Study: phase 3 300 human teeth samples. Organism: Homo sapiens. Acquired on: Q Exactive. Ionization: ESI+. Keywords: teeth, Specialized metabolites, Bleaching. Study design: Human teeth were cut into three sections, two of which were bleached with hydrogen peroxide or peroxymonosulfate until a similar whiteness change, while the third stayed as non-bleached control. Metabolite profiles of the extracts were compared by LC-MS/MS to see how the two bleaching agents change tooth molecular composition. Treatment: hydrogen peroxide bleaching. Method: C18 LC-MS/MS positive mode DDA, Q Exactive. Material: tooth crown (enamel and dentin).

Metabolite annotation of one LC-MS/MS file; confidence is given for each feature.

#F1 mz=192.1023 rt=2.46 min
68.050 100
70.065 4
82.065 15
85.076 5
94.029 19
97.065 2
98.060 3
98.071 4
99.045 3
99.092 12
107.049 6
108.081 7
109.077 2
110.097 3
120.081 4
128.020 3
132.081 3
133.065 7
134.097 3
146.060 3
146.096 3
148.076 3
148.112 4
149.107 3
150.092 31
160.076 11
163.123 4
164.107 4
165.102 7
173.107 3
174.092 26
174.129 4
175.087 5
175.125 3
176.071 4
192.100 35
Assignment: Composition C11H14NO2+; not identified further. (p = 0.98).
Annotated peaks: m/z 68.050 C4H6N+ (loss of C7H8O2) | m/z 82.065 C5H8N+ (loss of C6H6O2) | m/z 94.029 C5H4NO+ (loss of C6H10O) | m/z 107.049 C7H7O+ (loss of C4H7NO) | m/z 108.081 C7H10N+ (loss of C4H4O2) | m/z 120.081 C8H10N+ (loss of C3H4O2) | m/z 133.065 C9H9O+ (loss of C2H5NO) | m/z 148.112 C10H14N+ (loss of CO2) | m/z 150.092 C9H12NO+ (loss of C2H2O) | m/z 160.076 C10H10NO+ (loss of CH4O) | m/z 174.092 C11H12NO+ (loss of H2O) | m/z 192.100 precursor

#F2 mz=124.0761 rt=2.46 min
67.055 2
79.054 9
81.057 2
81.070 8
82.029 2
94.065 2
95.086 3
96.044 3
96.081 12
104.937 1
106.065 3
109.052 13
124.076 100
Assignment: Composition C7H10NO+; not identified further. (p = 0.99).
Annotated peaks: m/z 67.055 C5H7+ (loss of C2H3NO) | m/z 79.054 C6H7+ (loss of CH3NO) | m/z 81.070 C6H9+ (loss of HNCO) | m/z 82.029 C4H4NO+ (loss of C3H6) | m/z 94.065 C6H8N+ (loss of CH2O) | m/z 96.044 C5H6NO+ (loss of C2H4) | m/z 96.081 C6H10N+ (loss of CO) | m/z 106.065 C7H8N+ (loss of H2O) | m/z 109.052 C6H7NO+• | m/z 124.076 precursor

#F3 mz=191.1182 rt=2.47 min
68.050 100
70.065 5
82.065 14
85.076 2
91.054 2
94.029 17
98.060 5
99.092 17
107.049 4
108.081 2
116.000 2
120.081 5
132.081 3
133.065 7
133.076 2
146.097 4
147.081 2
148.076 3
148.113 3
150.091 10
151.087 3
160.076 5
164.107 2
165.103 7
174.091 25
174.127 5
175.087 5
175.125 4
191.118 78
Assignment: Composition C11H15N2O+; not identified further. (p = 0.97).
Annotated peaks: m/z 68.050 C4H6N+ (loss of C7H9NO) | m/z 70.065 C4H8N+ (loss of C7H7NO) | m/z 82.065 C5H8N+ (loss of C6H7NO) | m/z 94.029 C5H4NO+ (loss of C6H11N) | m/z 98.060 C5H8NO+ (loss of C6H7N) | m/z 99.092 C5H11N2+ (loss of C6H4O) | m/z 107.049 C7H7O+ (loss of C4H8N2) | m/z 120.081 C8H10N+ (loss of C3H5NO) | m/z 133.065 C9H9O+ (loss of C2H6N2) | m/z 150.091 C9H12NO+ (loss of C2H3N) | m/z 160.076 C10H10NO+ (loss of CH5N) | m/z 165.103 C9H13N2O+ (loss of C2H2) | m/z 174.091 C11H12NO+ (loss of NH3) | m/z 175.087 C10H11N2O+ (loss of CH4) | m/z 191.118 precursor

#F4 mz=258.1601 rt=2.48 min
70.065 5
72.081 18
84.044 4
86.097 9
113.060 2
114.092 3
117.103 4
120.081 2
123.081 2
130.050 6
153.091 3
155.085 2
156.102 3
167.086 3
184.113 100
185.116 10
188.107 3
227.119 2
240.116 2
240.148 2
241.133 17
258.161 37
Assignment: Best ion formula, uncertain: C15H20N3O+. (p = 0.55).
Annotated peaks: m/z 70.065 C4H8N+ (loss of C11H12N2O) | m/z 72.081 C4H10N+ (loss of C11H10N2O) | m/z 84.044 C4H6NO+ (loss of C11H14N2) | m/z 86.097 C5H12N+ (loss of C10H8N2O) | m/z 184.113 C13H14N+ (loss of C2H6N2O) | m/z 241.133 C15H17N2O+ (loss of NH3) | m/z 258.161 precursor

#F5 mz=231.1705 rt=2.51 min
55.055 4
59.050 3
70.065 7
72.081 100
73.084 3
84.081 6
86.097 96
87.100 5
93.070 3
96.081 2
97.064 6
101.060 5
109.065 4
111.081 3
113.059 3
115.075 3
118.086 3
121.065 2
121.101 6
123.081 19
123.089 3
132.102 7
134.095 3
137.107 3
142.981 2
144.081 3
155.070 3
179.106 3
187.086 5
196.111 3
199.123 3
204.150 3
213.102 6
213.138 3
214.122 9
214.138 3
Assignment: [M+H]+ of C11H22N2O3. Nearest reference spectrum ValylIsoleucine, CCC(C)C(NC(=O)C(N)C(C)C)C(=O)O; the fit is partial, so an isomer is as likely.
Annotated peaks: m/z 55.055 C4H7+ (loss of C7H16N2O3) | m/z 70.065 C4H8N+ (loss of C7H15NO3) | m/z 72.081 C4H10N+ (loss of C7H13NO3) | m/z 84.081 C5H10N+ (loss of C6H13NO3) | m/z 86.097 C5H12N+ (loss of C6H11NO3) | m/z 132.102 C6H14NO2+ (loss of C5H9NO)

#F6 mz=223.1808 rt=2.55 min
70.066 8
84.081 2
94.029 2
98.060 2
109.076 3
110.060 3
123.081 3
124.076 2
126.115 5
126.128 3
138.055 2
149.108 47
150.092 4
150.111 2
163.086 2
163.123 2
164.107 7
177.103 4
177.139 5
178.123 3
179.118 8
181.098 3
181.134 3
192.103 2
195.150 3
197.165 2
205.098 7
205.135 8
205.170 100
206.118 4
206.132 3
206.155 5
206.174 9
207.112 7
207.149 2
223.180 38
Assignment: Likely formula C13H22N2O ([M+H]+, ion C13H23N2O+). (p = 0.74).
Annotated peaks: m/z 70.066 C4H8N+ (loss of C9H15NO) | m/z 149.108 C9H13N2+ (loss of C4H10O) | m/z 164.107 C10H14NO+ (loss of C3H9N) | m/z 177.139 C11H17N2+ (loss of C2H6O) | m/z 179.118 C10H15N2O+ (loss of C3H8) | m/z 205.170 C13H21N2+ (loss of H2O) | m/z 206.155 C13H20NO+ (loss of NH3) | m/z 223.180 precursor

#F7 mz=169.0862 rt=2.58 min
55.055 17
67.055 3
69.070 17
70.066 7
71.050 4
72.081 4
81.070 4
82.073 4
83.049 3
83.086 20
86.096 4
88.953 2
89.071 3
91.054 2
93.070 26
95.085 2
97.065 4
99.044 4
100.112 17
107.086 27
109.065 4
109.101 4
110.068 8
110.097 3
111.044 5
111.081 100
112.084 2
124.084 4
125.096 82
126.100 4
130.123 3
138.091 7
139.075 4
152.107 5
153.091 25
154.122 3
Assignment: Composition C9H13O3+; not identified further. (p = 0.99).
Annotated peaks: m/z 55.055 C4H7+ (loss of C5H6O3) | m/z 69.070 C5H9+ (loss of C4H4O3) | m/z 83.086 C6H11+ (loss of C3H2O3) | m/z 93.070 C7H9+ (loss of C2H4O3) | m/z 97.065 C6H9O+ (loss of C3H4O2) | m/z 107.086 C8H11+ (loss of CH2O3) | m/z 109.065 C7H9O+ (loss of C2H4O2) | m/z 111.044 C6H7O2+ (loss of C3H6O) | m/z 111.081 C7H11O+ (loss of C2H2O2) | m/z 125.096 C8H13O+ (loss of CO2) | m/z 139.075 C8H11O2+ (loss of CH2O)

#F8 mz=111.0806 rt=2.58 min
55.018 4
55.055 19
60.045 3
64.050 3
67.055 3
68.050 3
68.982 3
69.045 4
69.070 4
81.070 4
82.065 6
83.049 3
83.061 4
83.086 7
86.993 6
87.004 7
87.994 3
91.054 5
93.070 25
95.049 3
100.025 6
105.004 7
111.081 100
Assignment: Composition C7H11O+; not identified further. (p = 1.00).
Annotated peaks: m/z 55.018 C3H3O+ (loss of C4H8) | m/z 55.055 C4H7+ (loss of C3H4O) | m/z 67.055 C5H7+ (loss of C2H4O) | m/z 69.070 C5H9+ (loss of C2H2O) | m/z 81.070 C6H9+ (loss of CH2O) | m/z 83.049 C5H7O+ (loss of C2H4) | m/z 83.086 C6H11+ (loss of CO) | m/z 93.070 C7H9+ (loss of H2O) | m/z 95.049 C6H7O+ (loss of CH4) | m/z 111.081 precursor

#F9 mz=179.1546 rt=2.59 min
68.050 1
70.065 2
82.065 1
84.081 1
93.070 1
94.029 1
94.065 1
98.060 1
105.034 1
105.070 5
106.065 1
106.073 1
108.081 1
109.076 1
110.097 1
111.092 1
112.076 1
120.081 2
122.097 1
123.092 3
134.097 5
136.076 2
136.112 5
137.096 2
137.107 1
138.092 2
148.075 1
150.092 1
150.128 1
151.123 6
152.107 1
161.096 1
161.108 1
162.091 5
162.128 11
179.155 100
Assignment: Likely formula C11H18N2 ([M+H]+, ion C11H19N2+). (p = 0.82).
Annotated peaks: m/z 68.050 C4H6N+ (loss of C7H13N) | m/z 70.065 C4H8N+ (loss of C7H11N) | m/z 82.065 C5H8N+ (loss of C6H11N) | m/z 84.081 C5H10N+ (loss of C6H9N) | m/z 93.070 C7H9+ (loss of C4H10N2) | m/z 94.065 C6H8N+ (loss of C5H11N) | m/z 105.070 C8H9+ (loss of C3H10N2) | m/z 106.065 C7H8N+ (loss of C4H11N) | m/z 108.081 C7H10N+ (loss of C4H9N) | m/z 109.076 C6H9N2+ (loss of C5H10) | m/z 110.097 C7H12N+ (loss of C4H7N) | m/z 111.092 C6H11N2+ (loss of C5H8) | m/z 120.081 C8H10N+ (loss of C3H9N) | m/z 122.097 C8H12N+ (loss of C3H7N) | m/z 123.092 C7H11N2+ (loss of C4H8) | m/z 134.097 C9H12N+ (loss of C2H7N) | m/z 136.112 C9H14N+ (loss of C2H5N) | m/z 137.107 C8H13N2+ (loss of C3H6) | m/z 150.128 C10H16N+ (loss of CH3N) | m/z 151.123 C9H15N2+ (loss of C2H4) | m/z 162.128 C11H16N+ (loss of NH3) | m/z 179.155 precursor

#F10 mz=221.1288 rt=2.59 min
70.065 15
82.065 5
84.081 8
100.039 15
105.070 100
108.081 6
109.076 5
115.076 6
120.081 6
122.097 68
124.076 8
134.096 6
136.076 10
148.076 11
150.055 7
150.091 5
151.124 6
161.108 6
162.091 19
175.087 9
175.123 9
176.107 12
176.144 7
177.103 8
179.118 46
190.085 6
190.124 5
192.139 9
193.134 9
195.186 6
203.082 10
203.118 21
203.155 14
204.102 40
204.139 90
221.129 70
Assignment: Likely formula C12H16N2O2 ([M+H]+, ion C12H17N2O2+). (p = 0.99).
Annotated peaks: m/z 70.065 C4H8N+ (loss of C8H9NO2) | m/z 82.065 C5H8N+ (loss of C7H9NO2) | m/z 84.081 C5H10N+ (loss of C7H7NO2) | m/z 100.039 C4H6NO2+ (loss of C8H11N) | m/z 105.070 C8H9+ (loss of C4H8N2O2) | m/z 108.081 C7H10N+ (loss of C5H7NO2) | m/z 109.076 C6H9N2+ (loss of C6H8O2) | m/z 115.076 C6H11O2+ (loss of C6H6N2) | m/z 120.081 C8H10N+ (loss of C4H7NO2) | m/z 122.097 C8H12N+ (loss of C4H5NO2) | m/z 124.076 C7H10NO+ (loss of C5H7NO) | m/z 134.096 C9H12N+ (loss of C3H5NO2) | m/z 136.076 C8H10NO+ (loss of C4H7NO) | m/z 148.076 C9H10NO+ (loss of C3H7NO) | m/z 150.055 C8H8NO2+ (loss of C4H9N) | m/z 150.091 C9H12NO+ (loss of C3H5NO) | m/z 151.124 C9H15N2+ (loss of C3H2O2) | m/z 161.108 C10H13N2+ (loss of C2H4O2) | m/z 162.091 C10H12NO+ (loss of C2H5NO) | m/z 175.087 C10H11N2O+ (loss of C2H6O) | m/z 175.123 C11H15N2+ (loss of CH2O2) | m/z 176.107 C11H14NO+ (loss of CH3NO) | m/z 177.103 C10H13N2O+ (loss of C2H4O) | m/z 179.118 C10H15N2O+ (loss of C2H2O) | m/z 193.134 C11H17N2O+ (loss of CO) | m/z 203.118 C12H15N2O+ (loss of H2O) | m/z 204.102 C12H14NO2+ (loss of NH3) | m/z 221.129 precursor

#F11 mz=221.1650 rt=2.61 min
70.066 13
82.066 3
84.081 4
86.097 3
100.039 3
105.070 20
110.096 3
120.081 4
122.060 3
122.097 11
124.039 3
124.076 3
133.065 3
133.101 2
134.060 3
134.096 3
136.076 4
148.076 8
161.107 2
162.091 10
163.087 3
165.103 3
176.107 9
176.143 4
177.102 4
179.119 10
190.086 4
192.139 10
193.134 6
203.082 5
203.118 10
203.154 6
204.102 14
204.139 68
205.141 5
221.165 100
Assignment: Likely formula C13H20N2O ([M+H]+, ion C13H21N2O+). (p = 0.87).
Annotated peaks: m/z 70.066 C4H8N+ (loss of C9H13NO) | m/z 82.066 C5H8N+ (loss of C8H13NO) | m/z 84.081 C5H10N+ (loss of C8H11NO) | m/z 105.070 C8H9+ (loss of C5H12N2O) | m/z 110.096 C7H12N+ (loss of C6H9NO) | m/z 120.081 C8H10N+ (loss of C5H11NO) | m/z 122.097 C8H12N+ (loss of C5H9NO) | m/z 124.076 C7H10NO+ (loss of C6H11N) | m/z 134.060 C8H8NO+ (loss of C5H13N) | m/z 136.076 C8H10NO+ (loss of C5H11N) | m/z 148.076 C9H10NO+ (loss of C4H11N) | m/z 162.091 C10H12NO+ (loss of C3H9N) | m/z 163.087 C9H11N2O+ (loss of C4H10) | m/z 165.103 C9H13N2O+ (loss of C4H8) | m/z 176.107 C11H14NO+ (loss of C2H7N) | m/z 176.143 C12H18N+ (loss of CH3NO) | m/z 177.102 C10H13N2O+ (loss of C3H8) | m/z 179.119 C10H15N2O+ (loss of C3H6) | m/z 192.139 C12H18NO+ (loss of CH3N) | m/z 193.134 C11H17N2O+ (loss of C2H4) | m/z 203.154 C13H19N2+ (loss of H2O) | m/z 204.139 C13H18NO+ (loss of NH3) | m/z 221.165 precursor

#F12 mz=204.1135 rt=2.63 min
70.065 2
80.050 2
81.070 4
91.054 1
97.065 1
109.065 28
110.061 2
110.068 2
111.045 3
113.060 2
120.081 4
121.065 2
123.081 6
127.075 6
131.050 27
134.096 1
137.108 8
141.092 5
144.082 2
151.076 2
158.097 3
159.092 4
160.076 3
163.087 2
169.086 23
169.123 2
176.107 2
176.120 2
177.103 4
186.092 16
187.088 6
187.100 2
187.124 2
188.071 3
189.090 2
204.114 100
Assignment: Composition C11H14N3O+; not identified further. (p = 0.91).
Annotated peaks: m/z 70.065 C4H8N+ (loss of C7H6N2O) | m/z 80.050 C5H6N+ (loss of C6H8N2O) | m/z 81.070 C6H9+ (loss of C5H5N3O) | m/z 91.054 C7H7+ (loss of C4H7N3O) | m/z 97.065 C6H9O+ (loss of C5H5N3) | m/z 109.065 C7H9O+ (loss of C4H5N3) | m/z 110.061 C6H8NO+ (loss of C5H6N2) | m/z 120.081 C8H10N+ (loss of C3H4N2O) | m/z 121.065 C8H9O+ (loss of C3H5N3) | m/z 123.081 C8H11O+ (loss of C3H3N3) | m/z 131.050 C9H7O+ (loss of C2H7N3) | m/z 134.096 C9H12N+ (loss of C2H2N2O) | m/z 137.108 C8H13N2+ (loss of C3HNO) | m/z 144.082 C10H10N+ (loss of CH4N2O) | m/z 159.092 C10H11N2+ (loss of CH3NO) | m/z 160.076 C10H10NO+ (loss of CH4N2) | m/z 163.087 C9H11N2O+ (loss of C2H3N) | m/z 177.103 C10H13N2O+ (loss of HCN) | m/z 187.088 C11H11N2O+ (loss of NH3) | m/z 204.114 precursor

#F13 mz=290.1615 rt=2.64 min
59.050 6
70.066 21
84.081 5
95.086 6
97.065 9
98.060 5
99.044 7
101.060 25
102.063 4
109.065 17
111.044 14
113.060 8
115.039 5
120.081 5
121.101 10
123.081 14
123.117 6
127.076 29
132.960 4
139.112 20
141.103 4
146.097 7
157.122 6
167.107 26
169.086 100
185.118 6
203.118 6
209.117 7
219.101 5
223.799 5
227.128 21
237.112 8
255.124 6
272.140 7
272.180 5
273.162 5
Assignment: Composition C13H24NO6+; not identified further. (p = 0.98).
Annotated peaks: m/z 59.050 C3H7O+ | m/z 95.086 C7H11+ (loss of C6H13NO6) | m/z 97.065 C6H9O+ (loss of C7H15NO5) | m/z 99.044 C5H7O2+ (loss of C8H17NO4) | m/z 101.060 C5H9O2+ (loss of C8H15NO4) | m/z 109.065 C7H9O+ (loss of C6H15NO5) | m/z 111.044 C6H7O2+ (loss of C7H17NO4) | m/z 113.060 C6H9O2+ (loss of C7H15NO4) | m/z 115.039 C5H7O3+ (loss of C8H17NO3) | m/z 121.101 C9H13+ (loss of C4H11NO6) | m/z 123.081 C8H11O+ (loss of C5H13NO5) | m/z 123.117 C9H15+ (loss of C4H9NO6) | m/z 127.076 C7H11O2+ (loss of C6H13NO4) | m/z 139.112 C9H15O+ (loss of C4H9NO5) | m/z 157.122 C9H17O2+ (loss of C4H7NO4) | m/z 167.107 C10H15O2+ (loss of C3H9NO4) | m/z 169.086 C9H13O3+ (loss of C4H11NO3) | m/z 185.118 C10H17O3+ (loss of C3H7NO3) | m/z 209.117 C12H17O3+ (loss of CH7NO3) | m/z 227.128 C12H19O4+ (loss of CH5NO2) | m/z 237.112 C13H17O4+ (loss of 2 H2O + NH3) | m/z 255.124 C13H19O5+ (loss of H2O + NH3)

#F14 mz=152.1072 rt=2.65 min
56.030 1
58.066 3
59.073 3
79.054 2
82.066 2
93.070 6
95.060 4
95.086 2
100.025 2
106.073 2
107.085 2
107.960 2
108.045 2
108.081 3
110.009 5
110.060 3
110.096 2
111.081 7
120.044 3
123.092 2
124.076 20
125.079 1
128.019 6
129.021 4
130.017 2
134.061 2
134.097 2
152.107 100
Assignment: Composition C9H14NO+; not identified further. (p = 0.98).
Annotated peaks: m/z 58.066 C3H8N+ (loss of C6H6O) | m/z 79.054 C6H7+ (loss of C3H7NO) | m/z 82.066 C5H8N+ (loss of C4H6O) | m/z 93.070 C7H9+ (loss of C2H5NO) | m/z 95.086 C7H11+ (loss of C2H3NO) | m/z 107.085 C8H11+ (loss of CH3NO) | m/z 108.045 C6H6NO+ (loss of C3H8) | m/z 108.081 C7H10N+ (loss of C2H4O) | m/z 110.060 C6H8NO+ (loss of C3H6) | m/z 110.096 C7H12N+ (loss of C2H2O) | m/z 111.081 C7H11O+ (loss of C2H3N) | m/z 124.076 C7H10NO+ (loss of C2H4) | m/z 134.097 C9H12N+ (loss of H2O) | m/z 152.107 precursor

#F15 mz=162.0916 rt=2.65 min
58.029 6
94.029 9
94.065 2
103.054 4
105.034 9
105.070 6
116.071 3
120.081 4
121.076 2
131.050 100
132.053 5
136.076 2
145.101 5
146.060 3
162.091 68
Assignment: Composition C10H12NO+; not identified further. (p = 1.00).
Annotated peaks: m/z 58.029 C2H4NO+ (loss of C8H8) | m/z 94.029 C5H4NO+ (loss of C5H8) | m/z 103.054 C8H7+ (loss of C2H5NO) | m/z 105.034 C7H5O+ (loss of C3H7N) | m/z 105.070 C8H9+ (loss of C2H3NO) | m/z 131.050 C9H7O+ (loss of CH5N) | m/z 162.091 precursor

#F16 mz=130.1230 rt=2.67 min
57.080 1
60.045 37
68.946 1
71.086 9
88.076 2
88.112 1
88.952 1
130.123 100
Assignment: Likely formula C7H15NO ([M+H]+, ion C7H16NO+). (p = 0.97).
Annotated peaks: m/z 60.045 C2H6NO+ (loss of C5H10) | m/z 71.086 C5H11+ (loss of C2H5NO) | m/z 88.076 C4H10NO+ (loss of C3H6) | m/z 130.123 precursor
Structure candidates for C7H15NO [M+H]+, most likely first: N-pentylacetamide, CCCCCNC(C)=O 0.07 | N-(3-Methylbutyl)acetamide, CC(=O)NCCC(C)C 0.04 | none of these 0.89

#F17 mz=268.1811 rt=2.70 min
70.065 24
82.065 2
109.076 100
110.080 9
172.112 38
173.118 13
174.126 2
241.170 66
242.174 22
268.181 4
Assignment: Composition C17H22N3+; not identified further. (p = 0.99).
Annotated peaks: m/z 70.065 C4H8N+ (loss of C13H14N2) | m/z 109.076 C6H9N2+ (loss of C11H13N) | m/z 172.112 C12H14N+ (loss of C5H8N2) | m/z 241.170 C16H21N2+ (loss of HCN) | m/z 268.181 precursor

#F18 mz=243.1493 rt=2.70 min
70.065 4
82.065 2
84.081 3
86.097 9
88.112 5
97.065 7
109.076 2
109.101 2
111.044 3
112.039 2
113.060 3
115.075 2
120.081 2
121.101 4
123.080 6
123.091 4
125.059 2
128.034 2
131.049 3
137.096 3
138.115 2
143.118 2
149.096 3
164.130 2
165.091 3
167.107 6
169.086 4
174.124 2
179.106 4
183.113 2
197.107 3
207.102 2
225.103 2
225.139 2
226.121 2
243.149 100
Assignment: Best ion formula, uncertain: C15H19N2O+. (p = 0.84).
Annotated peaks: m/z 70.065 C4H8N+ (loss of C11H11NO) | m/z 82.065 C5H8N+ (loss of C10H11NO) | m/z 84.081 C5H10N+ (loss of C10H9NO) | m/z 86.097 C5H12N+ (loss of C10H7NO) | m/z 88.112 C5H14N+ (loss of C10H5NO) | m/z 97.065 C6H9O+ (loss of C9H10N2) | m/z 109.076 C6H9N2+ (loss of C9H10O) | m/z 109.101 C8H13+ (loss of C7H6N2O) | m/z 120.081 C8H10N+ (loss of C7H9NO) | m/z 121.101 C9H13+ (loss of C6H6N2O) | m/z 123.080 C8H11O+ (loss of C7H8N2) | m/z 123.091 C7H11N2+ (loss of C8H8O) | m/z 131.049 C9H7O+ (loss of C6H12N2) | m/z 137.096 C9H13O+ (loss of C6H6N2) | m/z 143.118 C7H15N2O+ (loss of C8H4) | m/z 149.096 C10H13O+ (loss of C5H6N2) | m/z 164.130 C10H16N2+• | m/z 197.107 C13H13N2+ (loss of C2H6O) | m/z 225.139 C15H17N2+ (loss of H2O) | m/z 243.149 precursor
